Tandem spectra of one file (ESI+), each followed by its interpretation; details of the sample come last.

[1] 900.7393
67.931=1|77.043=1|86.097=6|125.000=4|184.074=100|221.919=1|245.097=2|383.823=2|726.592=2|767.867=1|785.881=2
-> PC 44:1, C52H102NO8P, [M+H]+; phosphatidylcholine by its class-specific fragments. RT = 3.3 min CE 30.
Peak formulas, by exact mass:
  184.074 C5H15NO4P+
  86.097 C5H12N+

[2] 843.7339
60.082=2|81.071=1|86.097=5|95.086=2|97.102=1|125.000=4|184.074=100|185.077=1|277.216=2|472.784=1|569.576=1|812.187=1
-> Fragments are those of a sphingomyelin. Mass fits SM 44:1;O2, C49H99N2O6P, as [M+H]+. Sum composition; the individual chains are not resolved. RT = 3.4 min CE 30.
Peak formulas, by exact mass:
  184.074 C5H15NO4P+
  86.097 C5H12N+

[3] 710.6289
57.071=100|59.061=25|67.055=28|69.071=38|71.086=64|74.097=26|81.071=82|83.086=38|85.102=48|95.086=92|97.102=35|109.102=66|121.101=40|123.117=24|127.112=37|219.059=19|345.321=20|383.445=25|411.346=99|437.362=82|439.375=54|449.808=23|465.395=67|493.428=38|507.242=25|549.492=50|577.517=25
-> Composition C43H84NO6+; not identified further. Likely class: Glycerolipids. Estimated probability 0.98. RT = 3.4 min CE 30.
Peak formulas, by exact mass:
  549.492 C35H65O4+ (C8H19NO2 lost)
  493.428 C31H57O4+
  465.395 C29H53O4+
  127.112 C8H15O+
  123.117 C9H15+
  121.101 C9H13+
  109.102 C8H13+
  97.102 C7H13+
  95.086 C7H11+
  85.102 C6H13+
  83.086 C6H11+
  81.071 C6H9+
  71.086 C5H11+
  69.071 C5H9+
  67.055 C5H7+
  57.071 C4H9+

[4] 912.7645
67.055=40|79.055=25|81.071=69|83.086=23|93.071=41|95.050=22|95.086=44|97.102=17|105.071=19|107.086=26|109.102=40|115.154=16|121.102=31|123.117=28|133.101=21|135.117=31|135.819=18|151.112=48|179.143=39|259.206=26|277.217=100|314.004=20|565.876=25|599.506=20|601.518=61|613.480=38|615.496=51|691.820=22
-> Composition C55H103NNaO7+; not identified further. This ion alone may not settle the call. Estimated probability 0.96. RT = 3.4 min CE 30.
Peak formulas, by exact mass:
  601.518 C37H70NaO4+
  277.217 C18H29O2+
  259.206 C18H27O+
  179.143 C12H19O+
  151.112 C10H15O+
  135.117 C10H15+
  133.101 C10H13+
  123.117 C9H15+
  121.102 C9H13+
  109.102 C8H13+
  107.086 C8H11+
  105.071 C8H9+
  97.102 C7H13+
  95.086 C7H11+
  95.050 C6H7O+
  93.071 C7H9+
  83.086 C6H11+
  81.071 C6H9+
  79.055 C6H7+
  67.055 C5H7+

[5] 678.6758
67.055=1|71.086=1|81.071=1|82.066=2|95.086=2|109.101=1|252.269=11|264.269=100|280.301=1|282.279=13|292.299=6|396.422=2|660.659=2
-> Fragments are those of a ceramide. Mass fits Cer 18:1;O2/26:0, C44H87NO3, as [M+H]+. Double-bond positions are not determined. RT = 3.4 min CE 30.
Peak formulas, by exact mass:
  252.269 C17H34N+

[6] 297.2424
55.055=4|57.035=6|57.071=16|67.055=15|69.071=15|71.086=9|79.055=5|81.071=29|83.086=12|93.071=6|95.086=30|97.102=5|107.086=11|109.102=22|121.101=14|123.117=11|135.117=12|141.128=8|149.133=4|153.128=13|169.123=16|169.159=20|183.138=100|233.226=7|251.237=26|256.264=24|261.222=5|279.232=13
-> Composition C18H33O3+; not identified further. Estimated probability 1.00. RT = 3.4 min CE 30.
Peak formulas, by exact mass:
  261.222 C18H29O+ (2 H2O lost)
  183.138 C11H19O2+ (C7H14O lost)
  169.159 C11H21O+ (C7H12O2 lost)
  169.123 C10H17O2+ (C8H16O lost)
  153.128 C10H17O+ (C8H16O2 lost)
  149.133 C11H17+ (C7H16O3 lost)
  141.128 C9H17O+ (C9H16O2 lost)
  135.117 C10H15+ (C8H18O3 lost)
  123.117 C9H15+ (C9H18O3 lost)
  121.101 C9H13+ (C9H20O3 lost)
  109.102 C8H13+ (C10H20O3 lost)
  107.086 C8H11+ (C10H22O3 lost)
  97.102 C7H13+
  95.086 C7H11+
  93.071 C7H9+
  83.086 C6H11+
  81.071 C6H9+
  79.055 C6H7+
  71.086 C5H11+
  69.071 C5H9+
  67.055 C5H7+
  57.071 C4H9+
  57.035 C3H5O+

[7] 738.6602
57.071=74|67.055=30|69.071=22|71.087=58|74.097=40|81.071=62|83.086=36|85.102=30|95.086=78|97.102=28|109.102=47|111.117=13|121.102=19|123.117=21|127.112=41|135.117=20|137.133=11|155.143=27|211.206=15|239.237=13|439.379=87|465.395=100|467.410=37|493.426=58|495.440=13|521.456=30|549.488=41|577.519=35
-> Composition C45H88NO6+; not identified further. Likely class: Glycerolipids. Estimated probability 1.00. RT = 3.4 min CE 30.
Peak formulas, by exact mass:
  465.395 C29H53O4+
  211.206 C14H27O+
  155.143 C10H19O+
  137.133 C10H17+
  135.117 C10H15+
  127.112 C8H15O+
  123.117 C9H15+
  121.102 C9H13+
  111.117 C8H15+
  109.102 C8H13+
  97.102 C7H13+
  95.086 C7H11+
  85.102 C6H13+
  83.086 C6H11+
  81.071 C6H9+
  71.087 C5H11+
  69.071 C5H9+
  67.055 C5H7+
  57.071 C4H9+

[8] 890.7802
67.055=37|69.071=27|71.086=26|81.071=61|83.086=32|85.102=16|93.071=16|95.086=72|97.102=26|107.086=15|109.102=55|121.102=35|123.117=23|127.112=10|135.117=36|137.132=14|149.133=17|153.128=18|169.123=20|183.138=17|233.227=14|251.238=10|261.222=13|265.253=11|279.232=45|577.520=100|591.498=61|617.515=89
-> Best ion formula, uncertain: C55H104NO7+. RT = 3.4 min CE 30.
Peak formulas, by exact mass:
  577.520 C37H69O4+
  265.253 C18H33O+
  261.222 C18H29O+
  251.238 C17H31O+
  183.138 C11H19O2+
  169.123 C10H17O2+
  153.128 C10H17O+
  149.133 C11H17+
  137.132 C10H17+
  135.117 C10H15+
  127.112 C8H15O+
  123.117 C9H15+
  121.102 C9H13+
  109.102 C8H13+
  107.086 C8H11+
  97.102 C7H13+
  95.086 C7H11+
  93.071 C7H9+
  85.102 C6H13+
  83.086 C6H11+
  81.071 C6H9+
  71.086 C5H11+
  69.071 C5H9+
  67.055 C5H7+

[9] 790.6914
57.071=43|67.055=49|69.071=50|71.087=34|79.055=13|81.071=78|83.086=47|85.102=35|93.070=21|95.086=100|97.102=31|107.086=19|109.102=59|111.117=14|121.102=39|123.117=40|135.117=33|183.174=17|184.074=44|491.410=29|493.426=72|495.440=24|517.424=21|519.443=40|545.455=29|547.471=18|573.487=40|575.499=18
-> triacylglycerol; TG 46:3; C49H88O6; [M+NH4]+. RT = 3.4 min CE 30.
Peak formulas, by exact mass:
  519.443 C33H59O4+
  183.174 C12H23O+
  135.117 C10H15+
  123.117 C9H15+
  121.102 C9H13+
  111.117 C8H15+
  109.102 C8H13+
  107.086 C8H11+
  97.102 C7H13+
  95.086 C7H11+
  93.070 C7H9+
  85.102 C6H13+
  83.086 C6H11+
  81.071 C6H9+
  79.055 C6H7+
  71.087 C5H11+
  69.071 C5H9+
  67.055 C5H7+
  57.071 C4H9+

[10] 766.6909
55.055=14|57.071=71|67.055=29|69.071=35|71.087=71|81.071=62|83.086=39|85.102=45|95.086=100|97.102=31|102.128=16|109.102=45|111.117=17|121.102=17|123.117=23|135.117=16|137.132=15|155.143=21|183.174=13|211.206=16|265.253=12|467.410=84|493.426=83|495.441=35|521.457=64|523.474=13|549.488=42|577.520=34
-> Composition C47H92NO6+; not identified further. Likely class: Glycerolipids. Estimated probability 1.00. RT = 3.5 min CE 30.
Peak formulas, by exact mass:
  577.520 C37H69O4+ (C10H23NO2 lost)
  523.474 C33H63O4+
  211.206 C14H27O+
  155.143 C10H19O+
  137.132 C10H17+
  135.117 C10H15+
  123.117 C9H15+
  121.102 C9H13+
  111.117 C8H15+
  109.102 C8H13+
  97.102 C7H13+
  95.086 C7H11+
  85.102 C6H13+
  83.086 C6H11+
  81.071 C6H9+
  71.087 C5H11+
  69.071 C5H9+
  67.055 C5H7+
  57.071 C4H9+
  55.055 C4H7+

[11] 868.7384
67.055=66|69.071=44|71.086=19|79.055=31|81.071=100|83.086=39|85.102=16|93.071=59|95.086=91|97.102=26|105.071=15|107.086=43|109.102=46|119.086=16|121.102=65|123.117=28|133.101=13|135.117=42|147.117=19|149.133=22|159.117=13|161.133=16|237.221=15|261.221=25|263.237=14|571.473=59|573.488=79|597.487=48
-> Lipid: TG 52:6 (C55H94O6, [M+NH4]+). RT = 3.5 min CE 30.
Peak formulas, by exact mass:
  571.473 C37H63O4+
  263.237 C18H31O+
  161.133 C12H17+
  149.133 C11H17+
  147.117 C11H15+
  135.117 C10H15+
  133.101 C10H13+
  123.117 C9H15+
  121.102 C9H13+
  119.086 C9H11+
  109.102 C8H13+
  107.086 C8H11+
  105.071 C8H9+
  97.102 C7H13+
  95.086 C7H11+
  93.071 C7H9+
  85.102 C6H13+
  83.086 C6H11+
  81.071 C6H9+
  79.055 C6H7+
  71.086 C5H11+
  69.071 C5H9+
  67.055 C5H7+

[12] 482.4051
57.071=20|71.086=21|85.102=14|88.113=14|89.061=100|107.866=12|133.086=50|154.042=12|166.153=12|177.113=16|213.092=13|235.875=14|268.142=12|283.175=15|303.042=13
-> Ion C25H56NO7+, likely [M+NH4]+ of C25H52O7; structure open. Likely class: Organooxygen compounds. Estimated probability 0.95. RT = 3.5 min CE 30.
Possible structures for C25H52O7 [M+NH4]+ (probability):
  CCCCCCCCCCCCCOCCOCCOCCOCCOCCOCCO (30%)
  something else (70%)
Peak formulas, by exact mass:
  85.102 C6H13+
  71.086 C5H11+
  57.071 C4H9+

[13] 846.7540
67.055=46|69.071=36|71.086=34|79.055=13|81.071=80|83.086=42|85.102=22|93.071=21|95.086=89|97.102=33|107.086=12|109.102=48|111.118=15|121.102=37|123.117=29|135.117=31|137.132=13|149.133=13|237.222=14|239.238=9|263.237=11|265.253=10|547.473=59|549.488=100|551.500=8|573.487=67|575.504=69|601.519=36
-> Level 3: TG 50:3 | C53H96O6 | [M+NH4]+. RT = 3.6 min CE 30.
Peak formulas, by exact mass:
  575.504 C37H67O4+
  549.488 C35H65O4+
  547.473 C35H63O4+
  239.238 C16H31O+
  237.222 C16H29O+
  149.133 C11H17+
  137.132 C10H17+
  135.117 C10H15+
  123.117 C9H15+
  121.102 C9H13+
  111.118 C8H15+
  109.102 C8H13+
  107.086 C8H11+
  97.102 C7H13+
  95.086 C7H11+
  93.071 C7H9+
  85.102 C6H13+
  83.086 C6H11+
  81.071 C6H9+
  79.055 C6H7+
  71.086 C5H11+
  69.071 C5H9+
  67.055 C5H7+

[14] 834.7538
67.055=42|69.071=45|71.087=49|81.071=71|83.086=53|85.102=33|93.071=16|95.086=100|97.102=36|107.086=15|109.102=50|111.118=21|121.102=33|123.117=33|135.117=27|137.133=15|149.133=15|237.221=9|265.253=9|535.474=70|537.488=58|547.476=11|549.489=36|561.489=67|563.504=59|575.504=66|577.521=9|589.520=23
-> Level 3: TG 49:2 | C52H96O6 | [M+NH4]+. RT = 3.6 min CE 30.
Peak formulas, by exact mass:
  589.520 C38H69O4+
  577.521 C37H69O4+
  575.504 C37H67O4+
  561.489 C36H65O4+
  549.489 C35H65O4+
  547.476 C35H63O4+
  535.474 C34H63O4+
  149.133 C11H17+
  137.133 C10H17+
  135.117 C10H15+
  123.117 C9H15+
  121.102 C9H13+
  111.118 C8H15+
  109.102 C8H13+
  107.086 C8H11+
  97.102 C7H13+
  95.086 C7H11+
  93.071 C7H9+
  85.102 C6H13+
  83.086 C6H11+
  81.071 C6H9+
  71.087 C5H11+
  69.071 C5H9+
  67.055 C5H7+

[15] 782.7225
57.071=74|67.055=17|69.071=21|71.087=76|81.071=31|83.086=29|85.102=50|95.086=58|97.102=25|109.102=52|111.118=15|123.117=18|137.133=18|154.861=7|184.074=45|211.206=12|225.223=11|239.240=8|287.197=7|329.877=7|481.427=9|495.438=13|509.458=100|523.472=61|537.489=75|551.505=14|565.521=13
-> Level 3: TG 45:0 | C48H92O6 | [M+NH4]+. Sum composition; the individual chains are not resolved. RT = 3.6 min CE 30.
Peak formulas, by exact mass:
  565.521 C36H69O4+
  551.505 C35H67O4+
  537.489 C34H65O4+
  509.458 C32H61O4+
  481.427 C30H57O4+
  225.223 C15H29O+
  137.133 C10H17+
  123.117 C9H15+
  111.118 C8H15+
  109.102 C8H13+
  97.102 C7H13+
  95.086 C7H11+
  85.102 C6H13+
  83.086 C6H11+
  81.071 C6H9+
  71.087 C5H11+
  69.071 C5H9+
  67.055 C5H7+
  57.071 C4H9+

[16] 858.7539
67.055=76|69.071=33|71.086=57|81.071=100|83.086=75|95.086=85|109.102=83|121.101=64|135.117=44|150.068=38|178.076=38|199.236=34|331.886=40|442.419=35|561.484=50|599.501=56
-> Ion C54H100NO6+, likely [M+NH4]+ of C54H96O6; structure open. Likely class: Glycerolipids. Estimated probability 1.00. RT = 3.6 min CE 30.
Peak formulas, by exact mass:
  442.419 C31H54O+•
  150.068 C9H10O2+•
  135.117 C10H15+
  121.101 C9H13+
  109.102 C8H13+
  95.086 C7H11+
  83.086 C6H11+
  81.071 C6H9+
  71.086 C5H11+
  69.071 C5H9+
  67.055 C5H7+

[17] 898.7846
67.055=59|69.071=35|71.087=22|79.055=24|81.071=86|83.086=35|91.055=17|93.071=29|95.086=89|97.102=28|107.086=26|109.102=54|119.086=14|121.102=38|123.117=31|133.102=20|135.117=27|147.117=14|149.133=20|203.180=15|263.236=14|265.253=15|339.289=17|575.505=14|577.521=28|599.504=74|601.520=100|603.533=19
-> Level 3: TG 54:5 | C57H100O6 | [M+NH4]+. RT = 3.6 min CE 30.
Peak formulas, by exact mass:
  601.520 C39H69O4+
  577.521 C37H69O4+
  575.505 C37H67O4+
  265.253 C18H33O+
  203.180 C15H23+
  149.133 C11H17+
  147.117 C11H15+
  135.117 C10H15+
  133.102 C10H13+
  123.117 C9H15+
  121.102 C9H13+
  119.086 C9H11+
  109.102 C8H13+
  107.086 C8H11+
  97.102 C7H13+
  95.086 C7H11+
  93.071 C7H9+
  91.055 C7H7+
  83.086 C6H11+
  81.071 C6H9+
  79.055 C6H7+
  71.087 C5H11+
  69.071 C5H9+
  67.055 C5H7+

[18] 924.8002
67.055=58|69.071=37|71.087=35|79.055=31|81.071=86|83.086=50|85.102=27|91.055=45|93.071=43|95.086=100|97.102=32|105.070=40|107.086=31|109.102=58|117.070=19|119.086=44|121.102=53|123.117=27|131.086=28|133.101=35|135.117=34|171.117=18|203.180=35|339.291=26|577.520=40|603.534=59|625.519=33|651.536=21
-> Level 3: TG 56:6 | C59H102O6 | [M+NH4]+. RT = 3.6 min CE 30.
Peak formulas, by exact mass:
  651.536 C43H71O4+
  339.291 C21H39O3+
  203.180 C15H23+
  171.117 C13H15+
  135.117 C10H15+
  133.101 C10H13+
  131.086 C10H11+
  123.117 C9H15+
  121.102 C9H13+
  119.086 C9H11+
  117.070 C9H9+
  109.102 C8H13+
  107.086 C8H11+
  105.070 C8H9+
  97.102 C7H13+
  95.086 C7H11+
  93.071 C7H9+
  91.055 C7H7+
  85.102 C6H13+
  83.086 C6H11+
  81.071 C6H9+
  79.055 C6H7+
  71.087 C5H11+
  69.071 C5H9+
  67.055 C5H7+

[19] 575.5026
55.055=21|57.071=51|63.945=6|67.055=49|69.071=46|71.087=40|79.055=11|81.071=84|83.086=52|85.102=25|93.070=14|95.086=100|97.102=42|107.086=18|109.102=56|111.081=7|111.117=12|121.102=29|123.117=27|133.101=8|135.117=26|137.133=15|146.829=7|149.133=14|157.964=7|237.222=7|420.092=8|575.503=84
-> Composition C37H67O4+; not identified further. Estimated probability 0.99. RT = 3.6 min CE 30.
Peak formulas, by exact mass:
  575.503 C37H67O4+ precursor
  237.222 C16H29O+
  149.133 C11H17+
  137.133 C10H17+
  135.117 C10H15+
  133.101 C10H13+
  123.117 C9H15+
  121.102 C9H13+
  111.117 C8H15+
  111.081 C7H11O+
  109.102 C8H13+
  107.086 C8H11+
  97.102 C7H13+
  95.086 C7H11+
  93.070 C7H9+
  85.102 C6H13+
  83.086 C6H11+
  81.071 C6H9+
  79.055 C6H7+
  71.087 C5H11+
  69.071 C5H9+
  67.055 C5H7+
  57.071 C4H9+
  55.055 C4H7+

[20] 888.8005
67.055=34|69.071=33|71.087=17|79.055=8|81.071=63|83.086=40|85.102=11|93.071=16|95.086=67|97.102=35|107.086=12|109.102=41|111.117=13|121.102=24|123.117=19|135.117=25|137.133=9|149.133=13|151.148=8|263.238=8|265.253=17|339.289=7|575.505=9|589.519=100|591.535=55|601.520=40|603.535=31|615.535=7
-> [M+NH4]+ of TG 53:3, C56H102O6 (rule-based lipid annotation). RT = 3.6 min CE 30.
Peak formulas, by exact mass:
  603.535 C39H71O4+
  601.520 C39H69O4+
  575.505 C37H67O4+
  263.238 C18H31O+
  151.148 C11H19+
  149.133 C11H17+
  137.133 C10H17+
  135.117 C10H15+
  123.117 C9H15+
  121.102 C9H13+
  111.117 C8H15+
  109.102 C8H13+
  107.086 C8H11+
  97.102 C7H13+
  95.086 C7H11+
  93.071 C7H9+
  85.102 C6H13+
  83.086 C6H11+
  81.071 C6H9+
  79.055 C6H7+
  71.087 C5H11+
  69.071 C5H9+
  67.055 C5H7+

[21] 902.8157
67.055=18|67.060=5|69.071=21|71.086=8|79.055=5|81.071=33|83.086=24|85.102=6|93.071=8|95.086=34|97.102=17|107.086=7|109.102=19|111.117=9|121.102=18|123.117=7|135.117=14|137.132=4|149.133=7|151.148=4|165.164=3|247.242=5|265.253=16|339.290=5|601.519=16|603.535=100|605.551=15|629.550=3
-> Level 3: TG 54:3 | C57H104O6 | [M+NH4]+. RT = 3.6 min CE 30.
Peak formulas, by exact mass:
  339.290 C21H39O3+
  149.133 C11H17+
  137.132 C10H17+
  135.117 C10H15+
  123.117 C9H15+
  121.102 C9H13+
  111.117 C8H15+
  109.102 C8H13+
  107.086 C8H11+
  97.102 C7H13+
  95.086 C7H11+
  93.071 C7H9+
  85.102 C6H13+
  83.086 C6H11+
  81.071 C6H9+
  79.055 C6H7+
  71.086 C5H11+
  69.071 C5H9+
  67.055 C5H7+

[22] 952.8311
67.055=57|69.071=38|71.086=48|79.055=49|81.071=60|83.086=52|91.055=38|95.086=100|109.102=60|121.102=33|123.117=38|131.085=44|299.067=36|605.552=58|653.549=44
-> Best ion formula, uncertain: C61H110NO6+. RT = 3.6 min CE 30.
Peak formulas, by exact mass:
  605.552 C39H73O4+
  131.085 C10H11+
  123.117 C9H15+
  121.102 C9H13+
  109.102 C8H13+
  95.086 C7H11+
  91.055 C7H7+
  83.086 C6H11+
  81.071 C6H9+
  79.055 C6H7+
  71.086 C5H11+
  69.071 C5H9+
  67.055 C5H7+

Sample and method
Source: Homo sapiens
Instrument: Thermo Q Exactive Orbitrap
Method: reversed-phase C18, positive mode
Clinical group: healthy control
Extract: methanol
Material: whole blood
This injection: chromatography: Reversed phase; Phenomenex Kinetex C18 (30 x 2.1mm,1.7um); sample source: Whole blood
Dataset: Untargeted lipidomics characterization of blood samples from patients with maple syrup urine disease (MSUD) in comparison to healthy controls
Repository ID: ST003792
